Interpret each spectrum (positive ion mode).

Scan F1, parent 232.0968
strong (>30%): 214.086 [C13H12NO2+ loss of H2O]
medium (5-30%): 67.056 95.051 120.045 [C7H6NO+] 144.081 [C10H10N+ loss of C3H4O3] 146.024 158.096 [C11H12N+ loss of C2H2O3] 168.081 [C12H10N+ loss of CH2O2 + H2O] 172.075 [C11H10NO+ loss of C2H4O2] 186.091 [C12H12NO+ loss of CH2O2] 196.076 [C13H10NO+ loss of 2 H2O] 232.097 [precursor]
weak (<5%): 158.060 [C10H8NO+ loss of C3H6O2]
-> C13H14NO3+; most likely C13H13NO3 as [M+H]+. No structure assigned. CE 27.5.

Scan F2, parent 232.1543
strong (>30%): 85.029 [C4H5O2+]
medium (5-30%): 60.082 [C3H10N+] 170.118 173.081 [C8H13O4+ loss of C3H9N] 232.154 [precursor]
-> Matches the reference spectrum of CAR 4:0: C11H22NO4, ion [M]+. Branching and the place of the chain on the backbone are not determined. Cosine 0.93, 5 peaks. CE 27.5.

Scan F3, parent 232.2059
strong (>30%): 232.206 [precursor]
medium (5-30%): 150.128 [C10H16N+ loss of C6H10] 203.167 [C14H21N+•]
weak (<5%): 67.055 [C5H7+] 70.066 [C4H8N+] 79.055 [C6H7+] 81.071 [C6H9+] 91.055 [C7H7+] 93.070 [C7H9+] 105.070 [C8H9+] 108.081 [C7H10N+] 119.086 [C9H11+] 120.081 [C8H10N+] 121.089 [C8H11N+•] 122.096 [C8H12N+] 134.096 [C9H12N+ loss of C7H14] 145.065 145.102 [C11H13+ loss of C5H13N] 146.095 148.112 [C10H14N+ loss of C6H12] 151.039 160.111 [C11H14N+ loss of C5H12] 174.128 [C12H16N+ loss of C4H10] 187.075 188.144 [C13H18N+ loss of C3H8] 190.159 [C13H20N+ loss of C3H6] 202.159 [C14H20N+ loss of C2H6] 215.070
-> Ion formula C16H26N+; adduct and structure open. CE 27.5.

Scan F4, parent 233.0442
strong (>30%): 218.021 [C11H6O5+•] 233.044 [precursor]
medium (5-30%): 134.036 162.031 [C9H6O3+•] 190.026
weak (<5%): 173.023
-> C12H9O5+; most likely C12H8O5 as [M+H]+. No structure assigned. CE 27.5.
Ranked candidates for C12H8O5 [M+H]+: 8-Hydroxybergapten, COc1c2ccoc2c(O)c2oc(=O)ccc12 (0.06); 5-Hydroxyxanthotoxin, COc1c2occc2c(O)c2ccc(=O)oc12 (0.06); 6-hydroxy-5-methoxyfuro[2,3-h]chromen-2-one, COc1c(O)c2occc2c2oc(=O)ccc12 (in silico) (0.03); none of these (0.85)

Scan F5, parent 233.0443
strong (>30%): 218.021 [C11H6O5+•] 233.044 [precursor]
medium (5-30%): 134.036 162.031 [C9H6O3+•] 190.026
weak (<5%): 173.023
-> C12H9O5+; most likely C12H8O5 as [M+H]+. No structure assigned. CE 27.5.
Ranked candidates for C12H8O5 [M+H]+: 8-Hydroxybergapten, COc1c2ccoc2c(O)c2oc(=O)ccc12 (0.06); 5-Hydroxyxanthotoxin, COc1c2occc2c(O)c2ccc(=O)oc12 (0.06); 6-hydroxy-5-methoxyfuro[2,3-h]chromen-2-one, COc1c(O)c2occc2c2oc(=O)ccc12 (in silico) (0.03); none of these (0.85)

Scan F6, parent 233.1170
strong (>30%): 133.028 [C8H5O2+] 151.039 [C8H7O3+ loss of C6H10] 233.117 [precursor]
medium (5-30%): 69.071 [C5H9+] 77.039 [C6H5+] 91.055 [C7H7+] 105.034 [C7H5O+] 105.070 [C8H9+] 107.049 [C7H7O+] 117.070 [C9H9+] 131.086 [C10H11+] 133.065 [C9H9O+] 135.044 [C8H7O2+ loss of C6H10O] 145.065 [C10H9O+ loss of C4H8O2] 145.101 [C11H13+ loss of C3H4O3] 147.044 [C9H7O2+ loss of C5H10O] 147.080 [C10H11O+ loss of C4H6O2] 158.073 159.080 [C11H11O+ loss of C3H6O2] 173.060 [C11H9O2+ loss of C3H8O] 173.096 [C12H13O+ loss of C2H4O2] 215.107 [C14H15O2+ loss of H2O]
weak (<5%): 79.055 [C6H7+] 95.050 [C6H7O+] 144.057 162.091 165.055 [C9H9O3+ loss of C5H8] 187.112 [C13H15O+ loss of CH2O2]
-> Ion formula C14H17O3+; adduct and structure open. CE 27.5.

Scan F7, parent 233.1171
strong (>30%): 133.029 [C8H5O2+] 151.039 [C8H7O3+ loss of C6H10] 163.039 [C9H7O3+ loss of C5H10] 233.117 [precursor]
medium (5-30%): 69.071 [C5H9+] 77.039 [C6H5+] 79.055 [C6H7+] 91.055 [C7H7+] 95.086 [C7H11+] 105.034 [C7H5O+] 105.070 [C8H9+] 107.050 [C7H7O+] 117.070 [C9H9+] 131.049 [C9H7O+] 131.086 [C10H11+] 133.065 [C9H9O+] 135.044 [C8H7O2+ loss of C6H10O] 145.065 [C10H9O+ loss of C4H8O2] 145.101 [C11H13+ loss of C3H4O3] 147.044 [C9H7O2+ loss of C5H10O] 147.080 [C10H11O+ loss of C4H6O2] 159.081 [C11H11O+ loss of C3H6O2] 159.117 [C12H15+ loss of C2H2O3] 162.091 173.060 [C11H9O2+ loss of C3H8O] 173.096 [C12H13O+ loss of C2H4O2] 191.034 215.107 [C14H15O2+ loss of H2O]
-> Ion formula C14H17O3+; adduct and structure open. CE 27.5.

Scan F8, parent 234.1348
strong (>30%): 136.062 [C5H6N5+ loss of C6H10O] 234.135 [precursor]
medium (5-30%): 120.081 [C8H10N+]
weak (<5%): 81.071 [C6H9+]
-> Ion formula C11H16N5O+; adduct and structure open. Likely class: Imidazopyrimidines. CE 27.5.

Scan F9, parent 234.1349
strong (>30%): 136.062 [C5H6N5+ loss of C6H10O] 234.135 [precursor]
weak (<5%): 81.071 [C6H9+] 106.066 [C7H8N+] 120.081 [C8H10N+]
-> C11H16N5O+; most likely C11H15N5O as [M+H]+. No structure assigned. Likely class: Imidazopyrimidines. CE 27.5.
Ranked candidates for C11H15N5O [M+H]+: 9-(5-ethyloxolan-2-yl)purin-6-amine, CCC1CCC(n2cnc3c(N)ncnc32)O1 (0.04); 9-[(2R,4S,5R)-4,5-dimethyloxolan-2-yl]purin-6-amine, CC1CC(n2cnc3c(N)ncnc32)OC1C (0.04); 9-[(5R)-3,5-dimethyloxolan-2-yl]purin-6-amine, CC1CC(C)C(n2cnc3c(N)ncnc32)O1 (0.03); none of these (0.89)

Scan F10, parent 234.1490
strong (>30%): 148.076 [C9H10NO+ loss of C5H10O] 186.185
medium (5-30%): 56.050 [C3H6N+] 57.071 [C4H9+] 69.071 [C5H9+] 74.061 [C3H8NO+] 88.076 [C4H10NO+] 107.050 [C7H7O+] 133.052 [C8H7NO+•] 166.086 [C9H12NO2+ loss of C5H8]
weak (<5%): 118.087 [C5H12NO2+] 122.081
-> Ion formula C14H20NO2+; adduct and structure open. CE 27.5.

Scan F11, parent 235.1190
strong (>30%): 110.072 [C5H8N3+] 235.119 [precursor]
medium (5-30%): 70.066 [C4H8N+] 82.053 162.103 [C9H12N3+ loss of C2H3NO2]
weak (<5%): 83.061 [C4H7N2+] 166.061 [C7H8N3O2+ loss of C4H7N] 207.124 [C10H15N4O+ loss of CO]
-> Cyclo(his-pro), C11H14N4O2, [M+H]+, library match (level 2). SMILES C1(Cc2cnc[nH]2)NC(=O)C2CCCN2C1=O Regioisomers cannot be ruled out by MS2. CE 27.5.

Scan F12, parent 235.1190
strong (>30%): 110.072 [C5H8N3+] 235.119 [precursor]
medium (5-30%): 70.066 [C4H8N+] 82.053 162.103 [C9H12N3+ loss of C2H3NO2] 166.061 [C7H8N3O2+ loss of C4H7N] 207.124 [C10H15N4O+ loss of CO]
weak (<5%): 83.061 [C4H7N2+] 217.108 [C11H13N4O+ loss of H2O]
-> C11H14N4O2, seen as [M+H]+. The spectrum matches Cyclo(his-pro), O=C1NC(Cc2cnc[nH]2)C(=O)N2CCCC12 (MSI level 2). Isomers are not excluded. CE 27.5.

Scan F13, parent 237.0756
strong (>30%): 237.076 [precursor]
medium (5-30%): 147.044 [C9H7O2+ loss of C3H6O3] 148.052 [C9H8O2+•] 163.039 [C9H7O3+ loss of C3H6O2] 176.047 [C10H8O3+•] 178.063 [C10H10O3+•] 191.034 [C10H7O4+ loss of C2H6O] 193.050 [C10H9O4+ loss of C2H4O] 204.042 [C11H8O4+•] 207.029 [C10H7O5+ loss of C2H6] 222.052 [C11H10O5+•]
weak (<5%): 69.071 81.070 91.055 [C7H7+] 93.070 95.086 109.102 123.044 [C7H7O2+] 131.049 [C9H7O+] 151.039 [C8H7O3+ loss of C4H6O2] 161.023 [C9H5O3+ loss of C3H8O2] 165.055 [C9H9O3+ loss of C3H4O2] 166.063 [C9H10O3+•] 175.039 [C10H7O3+ loss of C2H6O2] 179.034 [C9H7O4+ loss of C3H6O] 194.058 [C10H10O4+•] 203.034 [C11H7O4+ loss of CH6O] 221.045 [C11H9O5+ loss of CH4]
-> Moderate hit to 6,7,8-trimethoxychromen-2-one, c1cc2cc(OC)c(OC)c(OC)c2oc1=O; C12H12O5 as [M+H]+. The formula is firmer than the structure. CE 27.5.

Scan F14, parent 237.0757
strong (>30%): 207.029 [C10H7O5+ loss of C2H6] 237.076 [precursor]
medium (5-30%): 147.044 [C9H7O2+ loss of C3H6O3] 148.052 [C9H8O2+•] 176.047 [C10H8O3+•] 191.034 [C10H7O4+ loss of C2H6O] 204.042 [C11H8O4+•] 221.044 [C11H9O5+ loss of CH4] 222.052 [C11H10O5+•]
weak (<5%): 81.071 [C6H9+] 91.055 [C7H7+] 123.044 [C7H7O2+] 131.049 [C9H7O+] 151.039 [C8H7O3+ loss of C4H6O2] 163.039 [C9H7O3+ loss of C3H6O2] 175.039 [C10H7O3+ loss of C2H6O2] 178.062 179.034 [C9H7O4+ loss of C3H6O] 193.050 [C10H9O4+ loss of C2H4O] 205.013
-> C12H13O5+; most likely C12H12O5 as [M+H]+. No structure assigned. CE 27.5.

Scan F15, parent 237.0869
strong (>30%): 146.060 [C9H8NO+ loss of C2H5NO3]
medium (5-30%): 118.065 [C8H8N+] 120.081 [C8H10N+] 128.050 [C9H6N+] 130.065 [C9H8N+] 148.039 [C8H6NO2+ loss of C3H7NO2] 157.076 [C10H9N2+ loss of CH4O4] 174.055 [C10H8NO2+ loss of CH5NO2] 191.082 [C10H11N2O2+ loss of CH2O2] 203.081 237.088 [precursor]
weak (<5%): 136.076 [C8H10NO+]
-> C11H13N2O4+; most likely C11H12N2O4 as [M+H]+. No structure assigned. CE 27.5.
Ranked candidates for C11H12N2O4 [M+H]+: O=C(O)C1CC2(OO)c3ccccc3NC2N1 (0.22); NC(CC12OOC1Nc1ccccc12)C(=O)O (0.11); Formylkynurenine, NC(CC(=O)c1ccccc1NC=O)C(=O)O (0.08); O=C(O)C1CC2c3ccccc3N(O)C2(O)N1 (0.07); 2-amino-3-[(3S)-3-hydroperoxyindol-3-yl]propanoic acid, NC(CC1(OO)C=Nc2ccccc21)C(=O)O (0.06); none of these (0.46)

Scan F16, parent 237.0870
strong (>30%): 146.060 [C9H8NO+ loss of C2H5NO3]
medium (5-30%): 118.065 [C8H8N+] 120.081 [C8H10N+] 130.065 [C9H8N+] 148.039 [C8H6NO2+ loss of C3H7NO2] 157.076 [C10H9N2+ loss of CH4O4] 166.086 [C9H12NO2+ loss of C2HNO2] 174.055 [C10H8NO2+ loss of CH5NO2] 191.082 [C10H11N2O2+ loss of CH2O2] 203.081 237.087 [precursor]
weak (<5%): 128.050 [C9H6N+] 136.076 [C8H10NO+] 220.061 [C11H10NO4+ loss of NH3]
-> C11H13N2O4+; most likely C11H12N2O4 as [M+H]+. No structure assigned. CE 27.5.
Ranked candidates for C11H12N2O4 [M+H]+: O=C(O)C1CC2(OO)c3ccccc3NC2N1 (0.22); NC(CC12OOC1Nc1ccccc12)C(=O)O (0.11); Formylkynurenine, NC(CC(=O)c1ccccc1NC=O)C(=O)O (0.08); O=C(O)C1CC2c3ccccc3N(O)C2(O)N1 (0.07); 2-amino-3-[(3S)-3-hydroperoxyindol-3-yl]propanoic acid, NC(CC1(OO)C=Nc2ccccc21)C(=O)O (0.06); none of these (0.46)

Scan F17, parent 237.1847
strong (>30%): 69.034 [C4H5O+] 71.050 [C4H7O+] 81.071 [C6H9+] 105.070 [C8H9+] 127.112 [C8H15O+] 133.101 [C10H13+] 151.112 [C10H15O+ loss of C5H10O]
medium (5-30%): 55.055 [C4H7+] 67.055 [C5H7+] 69.071 [C5H9+] 79.055 [C6H7+] 91.055 [C7H7+] 93.070 [C7H9+] 95.050 [C6H7O+] 95.086 [C7H11+] 99.081 [C6H11O+] 107.086 [C8H11+] 109.065 [C7H9O+] 109.102 [C8H13+] 119.086 [C9H11+] 121.101 [C9H13+] 123.117 [C9H15+] 125.097 [C8H13O+] 143.107 [C8H15O2+ loss of C7H10] 145.101 155.107 [C9H15O2+ loss of C6H10] 201.164 [C15H21+ loss of 2 H2O] 237.185 [precursor]
-> Ion formula C15H25O2+; adduct and structure open. CE 27.5.

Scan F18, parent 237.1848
strong (>30%): 69.034 [C4H5O+] 71.050 [C4H7O+] 81.071 [C6H9+] 93.070 [C7H9+] 95.086 [C7H11+] 105.070 [C8H9+] 107.086 [C8H11+] 109.102 [C8H13+] 127.112 [C8H15O+] 133.101 [C10H13+] 145.101 151.112 [C10H15O+ loss of C5H10O] 237.185 [precursor]
medium (5-30%): 55.055 [C4H7+] 67.055 [C5H7+] 69.071 [C5H9+] 79.055 [C6H7+] 91.055 [C7H7+] 95.050 [C6H7O+] 109.065 [C7H9O+] 119.086 [C9H11+] 121.101 [C9H13+] 123.117 [C9H15+] 135.117 [C10H15+] 155.107 [C9H15O2+ loss of C6H10] 159.117 [C12H15+ loss of C3H10O2] 201.164 [C15H21+ loss of 2 H2O] 219.174 [C15H23O+ loss of H2O]
-> Ion formula C15H25O2+; adduct and structure open. CE 27.5.

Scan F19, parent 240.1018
strong (>30%): 105.034 [C7H5O+]
medium (5-30%): 95.050 [C6H7O+] 240.102 [precursor]
-> Ion formula C15H14NO2+; adduct and structure open. CE 27.5.

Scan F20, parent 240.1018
strong (>30%): 105.034 [C7H5O+]
medium (5-30%): 95.050 [C6H7O+] 240.102 [precursor]
-> Ion formula C15H14NO2+; adduct and structure open. CE 27.5.

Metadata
Species named by the depositors: Citrus trifoliata
Instrument: Q Exactive
Dataset: Reference metabolome of Citrus trifoliata, several tissues, redundant spectra removed
